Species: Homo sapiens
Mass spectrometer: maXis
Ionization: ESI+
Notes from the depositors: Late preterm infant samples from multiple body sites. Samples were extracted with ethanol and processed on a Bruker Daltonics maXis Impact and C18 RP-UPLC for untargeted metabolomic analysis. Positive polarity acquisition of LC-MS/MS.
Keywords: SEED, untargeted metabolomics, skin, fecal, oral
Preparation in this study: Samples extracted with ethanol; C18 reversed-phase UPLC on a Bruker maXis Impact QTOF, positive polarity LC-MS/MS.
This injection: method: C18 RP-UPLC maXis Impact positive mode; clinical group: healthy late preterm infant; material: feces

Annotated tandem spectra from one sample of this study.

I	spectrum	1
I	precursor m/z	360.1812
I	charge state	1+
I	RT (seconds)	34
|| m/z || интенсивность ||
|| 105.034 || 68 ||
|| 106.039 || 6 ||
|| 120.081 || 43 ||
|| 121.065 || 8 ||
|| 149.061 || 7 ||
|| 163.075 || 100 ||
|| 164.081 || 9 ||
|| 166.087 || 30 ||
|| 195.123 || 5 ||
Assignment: The ion is C20H26NO5+. Likely class: Benzene and substituted derivatives. Confidence 0.92.
Peak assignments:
  195.123 C8H19O5+
  166.087 C9H12NO2+
  163.075 C10H11O2+
  149.061 C9H9O2+
  121.065 C8H9O+
  105.034 C7H5O+

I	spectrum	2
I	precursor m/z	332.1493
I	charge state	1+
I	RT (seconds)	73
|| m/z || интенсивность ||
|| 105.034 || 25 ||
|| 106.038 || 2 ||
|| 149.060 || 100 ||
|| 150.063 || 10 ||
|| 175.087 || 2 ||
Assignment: C18H18O5, seen as [M+NH4]+; assigned to Diethylene glycol dibenzoate, O=C(OCCOCCOC(=O)c1ccccc1)c1ccccc1. Likely class: Benzene and substituted derivatives. Confidence 0.97.
Peak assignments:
  149.060 C9H9O2+ (*CCOC(=O)c1ccccc1)
  105.034 C7H5O+ benzoyl
Structure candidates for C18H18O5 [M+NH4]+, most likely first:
  Diethylene glycol dibenzoate, O=C(OCCOCCOC(=O)c1ccccc1)c1ccccc1: 97%
  not listed: 3%

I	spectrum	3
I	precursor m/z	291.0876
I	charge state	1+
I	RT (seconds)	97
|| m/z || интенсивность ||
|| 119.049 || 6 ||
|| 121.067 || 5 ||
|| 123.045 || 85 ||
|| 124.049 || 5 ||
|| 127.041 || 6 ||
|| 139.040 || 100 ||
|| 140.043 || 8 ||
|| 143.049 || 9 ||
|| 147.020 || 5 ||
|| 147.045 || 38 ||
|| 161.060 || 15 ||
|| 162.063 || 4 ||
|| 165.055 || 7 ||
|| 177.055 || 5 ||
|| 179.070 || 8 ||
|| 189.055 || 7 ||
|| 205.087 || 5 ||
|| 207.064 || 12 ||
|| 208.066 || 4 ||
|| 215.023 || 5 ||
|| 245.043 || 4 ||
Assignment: [M+H]+, C15H14O6, Oc1cc(O)c2c(c1)OC(c1ccc(O)c(O)c1)C(O)C2, epicatechin [level 2] Alternative with the same formula: 3`,4,4`,5,7-Pentahydroxyflavan (Oc1cc(O)c2c(c1)OC(c1ccc(O)c(O)c1)CC2O). Class: Flavonoids.
Peak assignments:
  189.055 C11H9O3+
  179.070 C10H11O3+
  177.055 C10H9O3+
  165.055 C9H9O3+
  161.060 C10H9O2+
  147.045 C9H7O2+
  143.049 C10H7O+
  139.040 C7H7O3+
  127.041 C6H7O3+
  123.045 C7H7O2+
  119.049 C8H7O+

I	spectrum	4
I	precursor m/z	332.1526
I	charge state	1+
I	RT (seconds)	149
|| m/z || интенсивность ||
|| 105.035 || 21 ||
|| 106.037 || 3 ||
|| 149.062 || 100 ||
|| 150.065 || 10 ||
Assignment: C18H18O5, seen as [M+NH4]+; assigned to Diethylene glycol dibenzoate, O=C(OCCOCCOC(=O)c1ccccc1)c1ccccc1. Likely class: Benzene and substituted derivatives. Confidence 0.97.
Peak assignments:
  149.062 C9H9O2+ (*CCOC(=O)c1ccccc1)
  105.035 C7H5O+ benzoyl
Structure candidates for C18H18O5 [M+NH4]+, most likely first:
  Diethylene glycol dibenzoate, O=C(OCCOCCOC(=O)c1ccccc1)c1ccccc1: 97%
  not listed: 3%

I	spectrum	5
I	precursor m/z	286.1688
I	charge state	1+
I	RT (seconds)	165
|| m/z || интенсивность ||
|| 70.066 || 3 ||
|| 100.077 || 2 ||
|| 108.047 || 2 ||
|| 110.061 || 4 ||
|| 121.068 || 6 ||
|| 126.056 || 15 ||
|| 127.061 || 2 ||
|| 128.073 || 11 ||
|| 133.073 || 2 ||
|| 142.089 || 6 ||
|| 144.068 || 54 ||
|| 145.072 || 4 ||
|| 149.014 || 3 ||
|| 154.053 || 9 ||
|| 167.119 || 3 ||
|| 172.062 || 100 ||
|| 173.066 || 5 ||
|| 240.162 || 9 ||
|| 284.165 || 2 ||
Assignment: Ion C14H24NO5+, likely [M+H]+ of C14H23NO5; structure open. Likely class: Carboxylic acids and derivatives. Confidence 0.95.
Peak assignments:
  240.162 C13H22NO3+ (CH2O2 lost)
  172.062 C7H10NO4+
  154.053 C7H8NO3+
  144.068 C6H10NO3+
  142.089 C7H12NO2+
  126.056 C6H8NO2+
  110.061 C6H8NO+

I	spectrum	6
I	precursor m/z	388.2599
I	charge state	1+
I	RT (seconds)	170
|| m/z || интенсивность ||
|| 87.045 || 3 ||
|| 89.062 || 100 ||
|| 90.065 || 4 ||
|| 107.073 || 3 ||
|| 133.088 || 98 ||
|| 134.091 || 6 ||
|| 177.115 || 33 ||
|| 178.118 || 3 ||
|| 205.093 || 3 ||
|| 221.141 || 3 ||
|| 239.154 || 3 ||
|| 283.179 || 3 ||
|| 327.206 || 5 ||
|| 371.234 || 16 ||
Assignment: C16H34O9, seen as [M+NH4]+; assigned to Octaethylene glycol, OCCOCCOCCOCCOCCOCCOCCOCCO. Likely class: Organooxygen compounds. Confidence 0.93.
Peak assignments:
  327.206 C14H31O8+ (*OCCOCCOCCOCCOCCOCCOCCO)
  177.115 C8H17O4+ (*CCOCCOCCOCCO)
  133.088 C6H13O3+ (*CCOCCOCCO)
  89.062 C4H9O2+ (*CCOCCO)
Structure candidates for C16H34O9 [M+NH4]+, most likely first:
  Octaethylene glycol, OCCOCCOCCOCCOCCOCCOCCOCCO: 93%
  not listed: 7%

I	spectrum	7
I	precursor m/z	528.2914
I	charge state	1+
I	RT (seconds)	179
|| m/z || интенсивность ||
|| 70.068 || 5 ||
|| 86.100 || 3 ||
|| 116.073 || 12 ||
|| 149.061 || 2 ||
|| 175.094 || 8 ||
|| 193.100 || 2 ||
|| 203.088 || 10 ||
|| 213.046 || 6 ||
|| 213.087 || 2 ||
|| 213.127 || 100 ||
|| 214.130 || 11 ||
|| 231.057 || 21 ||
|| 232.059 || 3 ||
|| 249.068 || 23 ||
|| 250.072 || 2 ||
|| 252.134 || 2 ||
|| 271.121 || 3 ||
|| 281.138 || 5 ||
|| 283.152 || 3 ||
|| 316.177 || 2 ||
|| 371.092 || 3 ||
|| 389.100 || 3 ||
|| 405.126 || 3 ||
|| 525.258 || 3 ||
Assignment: Ion C24H42N5O6S+, likely [M+H]+ of C24H41N5O6S; structure open. Likely class: Polypeptides. Confidence 0.94.
Structure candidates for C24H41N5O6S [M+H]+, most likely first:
  CCC(C)C(NC(=O)C(CCSC)NC(=O)C(C)N)C(=O)N1CCCC1C(=O)N1CCCC1C(=O)O (in silico): 7%
  CSCCC(NC(=O)C(C)N)C(=O)NC(CC(C)C)C(=O)N1CCCC1C(=O)N1CCCC1C(=O)O (in silico): 5%
  not listed: 88%

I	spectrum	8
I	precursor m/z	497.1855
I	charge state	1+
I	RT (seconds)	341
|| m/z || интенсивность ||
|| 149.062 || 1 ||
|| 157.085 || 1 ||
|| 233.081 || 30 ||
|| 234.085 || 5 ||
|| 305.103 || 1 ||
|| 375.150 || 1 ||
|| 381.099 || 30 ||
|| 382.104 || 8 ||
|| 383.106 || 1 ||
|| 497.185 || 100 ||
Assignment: Ion C25H30NaO9+, likely [M+Na]+ of C25H30O9; structure open. Likely class: Benzene and substituted derivatives. Confidence 0.92.
Peak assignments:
  497.185 precursor
  381.099 C19H18NaO7+

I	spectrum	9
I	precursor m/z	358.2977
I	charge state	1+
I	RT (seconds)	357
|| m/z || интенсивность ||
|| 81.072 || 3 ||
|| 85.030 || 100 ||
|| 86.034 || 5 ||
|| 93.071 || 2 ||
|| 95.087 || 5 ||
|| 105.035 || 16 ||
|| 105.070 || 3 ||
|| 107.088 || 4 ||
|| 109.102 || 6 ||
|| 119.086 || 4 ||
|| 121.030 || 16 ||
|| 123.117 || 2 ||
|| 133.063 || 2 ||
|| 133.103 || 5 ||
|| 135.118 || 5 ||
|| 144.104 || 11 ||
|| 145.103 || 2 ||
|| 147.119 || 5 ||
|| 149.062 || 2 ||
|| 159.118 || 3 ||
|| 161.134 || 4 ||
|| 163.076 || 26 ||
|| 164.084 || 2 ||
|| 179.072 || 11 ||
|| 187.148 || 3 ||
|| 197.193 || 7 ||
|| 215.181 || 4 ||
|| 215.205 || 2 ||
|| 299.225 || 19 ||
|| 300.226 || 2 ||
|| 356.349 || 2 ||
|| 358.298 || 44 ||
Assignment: Lipid: CAR 13:0 (C20H39NO4, [M+H]+).
Peak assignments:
  358.298 precursor
  299.225 C17H31O4+ (C3H9N lost)
  197.193 C13H25O+
  163.076 C10H11O2+
  147.119 C11H15+
  144.104 C7H14NO2+
  135.118 C10H15+
  133.103 C10H13+
  121.030 C7H5O2+
  119.086 C9H11+
  109.102 C8H13+
  107.088 C8H11+
  105.035 C7H5O+
  95.087 C7H11+
  85.030 C4H5O2+

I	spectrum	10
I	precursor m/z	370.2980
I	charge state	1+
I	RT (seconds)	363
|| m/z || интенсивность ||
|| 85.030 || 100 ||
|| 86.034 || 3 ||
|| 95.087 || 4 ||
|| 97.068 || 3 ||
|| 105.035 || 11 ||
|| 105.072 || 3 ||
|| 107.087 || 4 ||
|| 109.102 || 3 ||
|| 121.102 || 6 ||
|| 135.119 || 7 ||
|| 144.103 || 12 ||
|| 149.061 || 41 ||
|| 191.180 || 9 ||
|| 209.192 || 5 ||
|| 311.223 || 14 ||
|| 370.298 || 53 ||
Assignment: acylcarnitine; CAR 14:1; C21H39NO4; [M+H]+.
Peak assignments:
  370.298 precursor
  311.223 C18H31O4+ (C3H9N lost)
  209.192 C14H25O+
  191.180 C14H23+
  149.061 C9H9O2+
  144.103 C7H14NO2+
  135.119 C10H15+
  121.102 C9H13+
  105.035 C7H5O+
  95.087 C7H11+
  85.030 C4H5O2+

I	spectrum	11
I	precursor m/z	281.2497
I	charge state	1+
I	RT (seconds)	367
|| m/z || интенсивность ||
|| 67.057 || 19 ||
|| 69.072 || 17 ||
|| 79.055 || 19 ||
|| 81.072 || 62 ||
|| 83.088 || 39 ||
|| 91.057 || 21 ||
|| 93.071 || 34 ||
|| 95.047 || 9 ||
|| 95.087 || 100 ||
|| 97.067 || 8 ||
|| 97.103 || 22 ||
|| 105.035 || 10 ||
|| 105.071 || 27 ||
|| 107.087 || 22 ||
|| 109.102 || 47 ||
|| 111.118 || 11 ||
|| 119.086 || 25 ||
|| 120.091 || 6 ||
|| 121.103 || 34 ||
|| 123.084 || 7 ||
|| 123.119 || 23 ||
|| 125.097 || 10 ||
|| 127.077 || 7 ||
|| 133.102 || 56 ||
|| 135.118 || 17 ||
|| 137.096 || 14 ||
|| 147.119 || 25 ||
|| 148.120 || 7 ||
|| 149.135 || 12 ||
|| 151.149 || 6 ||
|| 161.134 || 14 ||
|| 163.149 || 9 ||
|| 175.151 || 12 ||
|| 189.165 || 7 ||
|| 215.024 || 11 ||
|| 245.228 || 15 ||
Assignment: Ion formula probably C18H33O2+. Confidence 0.80.
Peak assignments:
  245.228 C18H29+ (2 H2O lost)
  163.149 C12H19+
  151.149 C11H19+
  149.135 C11H17+
  147.119 C11H15+
  137.096 C9H13O+
  135.118 C10H15+
  133.102 C10H13+
  127.077 C7H11O2+
  125.097 C8H13O+
  123.119 C9H15+
  121.103 C9H13+
  119.086 C9H11+
  111.118 C8H15+
  109.102 C8H13+
  107.087 C8H11+
  105.071 C8H9+
  97.103 C7H13+
  97.067 C6H9O+
  95.087 C7H11+
  93.071 C7H9+
  81.072 C6H9+
  79.055 C6H7+
  69.072 C5H9+

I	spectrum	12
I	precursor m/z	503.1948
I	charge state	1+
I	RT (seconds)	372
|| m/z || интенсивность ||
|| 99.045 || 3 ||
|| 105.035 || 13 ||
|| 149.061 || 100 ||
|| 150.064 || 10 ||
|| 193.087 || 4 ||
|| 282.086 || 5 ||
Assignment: Ion C26H31O10+, likely [M+H]+ of C26H30O10; structure open. Likely class: Benzene and substituted derivatives. Confidence 0.97.
Peak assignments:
  149.061 C9H9O2+
  105.035 C7H5O+
Structure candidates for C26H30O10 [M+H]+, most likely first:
  O=C(CCC(=O)OCCOCCOC(=O)c1ccccc1)OCCOCCOC(=O)c1ccccc1 (in silico): 22%
  not listed: 78%

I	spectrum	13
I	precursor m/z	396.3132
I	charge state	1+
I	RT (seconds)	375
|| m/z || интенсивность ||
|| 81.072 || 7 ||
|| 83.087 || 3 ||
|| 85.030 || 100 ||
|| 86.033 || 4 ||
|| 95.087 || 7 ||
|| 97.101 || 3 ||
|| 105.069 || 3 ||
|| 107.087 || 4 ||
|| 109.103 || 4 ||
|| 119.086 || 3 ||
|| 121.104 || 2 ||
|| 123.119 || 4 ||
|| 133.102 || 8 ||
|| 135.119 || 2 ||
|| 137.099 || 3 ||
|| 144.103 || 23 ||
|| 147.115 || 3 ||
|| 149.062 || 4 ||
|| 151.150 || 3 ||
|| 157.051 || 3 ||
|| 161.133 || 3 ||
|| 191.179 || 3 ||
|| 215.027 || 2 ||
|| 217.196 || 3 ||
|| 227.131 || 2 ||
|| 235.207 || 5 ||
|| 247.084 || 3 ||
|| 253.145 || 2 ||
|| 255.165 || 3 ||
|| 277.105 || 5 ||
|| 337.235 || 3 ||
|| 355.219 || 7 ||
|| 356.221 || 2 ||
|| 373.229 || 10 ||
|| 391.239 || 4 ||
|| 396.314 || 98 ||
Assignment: Fragments are those of a acylcarnitine. Mass fits CAR 16:2, C23H41NO4, as [M+H]+.
Peak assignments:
  396.314 precursor
  235.207 C16H27O+
  144.103 C7H14NO2+
  133.102 C10H13+
  109.103 C8H13+
  95.087 C7H11+
  85.030 C4H5O2+
  81.072 C6H9+

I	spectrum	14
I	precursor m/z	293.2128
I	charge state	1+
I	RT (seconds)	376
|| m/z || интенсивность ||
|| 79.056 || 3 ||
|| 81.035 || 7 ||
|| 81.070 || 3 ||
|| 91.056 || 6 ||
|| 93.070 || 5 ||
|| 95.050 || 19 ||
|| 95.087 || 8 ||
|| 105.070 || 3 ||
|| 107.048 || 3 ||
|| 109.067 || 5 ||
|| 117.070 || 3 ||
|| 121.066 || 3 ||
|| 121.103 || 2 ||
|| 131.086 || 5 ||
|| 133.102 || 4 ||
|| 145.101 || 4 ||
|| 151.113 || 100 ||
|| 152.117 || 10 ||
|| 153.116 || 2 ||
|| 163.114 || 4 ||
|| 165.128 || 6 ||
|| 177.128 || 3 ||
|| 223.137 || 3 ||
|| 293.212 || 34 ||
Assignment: The ion is C18H29O3+. Confidence 1.00.
Peak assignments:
  293.212 precursor
  165.128 C11H17O+
  151.113 C10H15O+
  145.101 C11H13+
  131.086 C10H11+
  109.067 C7H9O+
  95.087 C7H11+
  95.050 C6H7O+
  93.070 C7H9+
  91.056 C7H7+
  81.035 C5H5O+

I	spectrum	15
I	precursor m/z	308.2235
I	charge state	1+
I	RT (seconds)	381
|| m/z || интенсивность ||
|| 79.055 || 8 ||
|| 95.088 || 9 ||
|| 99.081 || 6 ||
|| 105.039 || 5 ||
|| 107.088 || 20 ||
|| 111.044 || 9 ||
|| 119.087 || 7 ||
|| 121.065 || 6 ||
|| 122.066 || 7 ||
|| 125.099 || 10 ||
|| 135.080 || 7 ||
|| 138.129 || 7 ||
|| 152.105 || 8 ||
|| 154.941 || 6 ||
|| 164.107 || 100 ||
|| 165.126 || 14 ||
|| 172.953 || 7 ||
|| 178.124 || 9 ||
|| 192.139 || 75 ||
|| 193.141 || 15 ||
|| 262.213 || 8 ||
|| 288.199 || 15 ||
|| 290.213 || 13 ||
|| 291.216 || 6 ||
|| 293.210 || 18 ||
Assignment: The ion is C18H30NO3+. Confidence 1.00.
Peak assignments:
  290.213 C18H28NO2+ (H2O lost)
  192.139 C12H18NO+
  178.124 C11H16NO+
  164.107 C10H14NO+
  138.129 C9H16N+
  135.080 C9H11O+
  121.065 C8H9O+
  119.087 C9H11+
  111.044 C6H7O2+
  107.088 C8H11+
  99.081 C6H11O+
  79.055 C6H7+

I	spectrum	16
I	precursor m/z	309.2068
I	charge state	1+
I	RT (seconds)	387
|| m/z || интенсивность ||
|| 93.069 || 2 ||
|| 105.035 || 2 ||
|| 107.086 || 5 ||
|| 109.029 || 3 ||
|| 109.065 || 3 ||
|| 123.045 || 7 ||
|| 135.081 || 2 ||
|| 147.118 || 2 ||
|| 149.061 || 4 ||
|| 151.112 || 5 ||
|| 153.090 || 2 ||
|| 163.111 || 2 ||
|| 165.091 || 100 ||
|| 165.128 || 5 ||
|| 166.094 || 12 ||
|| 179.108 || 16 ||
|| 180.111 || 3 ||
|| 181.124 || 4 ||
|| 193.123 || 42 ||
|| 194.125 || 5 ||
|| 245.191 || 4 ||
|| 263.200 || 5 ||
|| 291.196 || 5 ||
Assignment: Ion C18H29O4+, likely [M+H]+ of C18H28O4; structure open. Confidence 0.97.
Peak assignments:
  291.196 C18H27O3+ (H2O lost)
  263.200 C17H27O2+ (CH2O2 lost)
  245.191 C17H25O+ (CH2O2 + H2O lost)
  193.123 C12H17O2+
  179.108 C11H15O2+
  165.128 C11H17O+
  165.091 C10H13O2+
  151.112 C10H15O+
  149.061 C9H9O2+
  123.045 C7H7O2+
  107.086 C8H11+

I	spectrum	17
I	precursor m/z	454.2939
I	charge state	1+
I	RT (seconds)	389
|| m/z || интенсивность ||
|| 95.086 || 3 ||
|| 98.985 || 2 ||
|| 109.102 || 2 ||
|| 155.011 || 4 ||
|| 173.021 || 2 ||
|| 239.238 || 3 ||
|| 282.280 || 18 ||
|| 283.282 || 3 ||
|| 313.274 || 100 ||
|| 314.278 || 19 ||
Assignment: Lipid: LPE 16:0 (C21H44NO7P, [M+H]+).
Peak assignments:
  313.274 C19H37O3+
  282.280 C18H36NO+
  155.011 C3H8O5P+

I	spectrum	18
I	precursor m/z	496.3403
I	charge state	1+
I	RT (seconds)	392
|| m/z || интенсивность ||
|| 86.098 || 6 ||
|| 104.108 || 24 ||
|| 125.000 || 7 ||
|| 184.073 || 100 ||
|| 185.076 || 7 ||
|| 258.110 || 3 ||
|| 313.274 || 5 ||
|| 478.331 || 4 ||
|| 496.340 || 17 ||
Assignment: lysophosphatidylcholine; LPC 16:0; C24H50NO7P; [M+H]+.
Peak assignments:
  496.340 precursor
  313.274 C19H37O3+
  184.073 C5H15NO4P+
  125.000 C2H6O4P+
  104.108 C5H14NO+
  86.098 C5H12N+
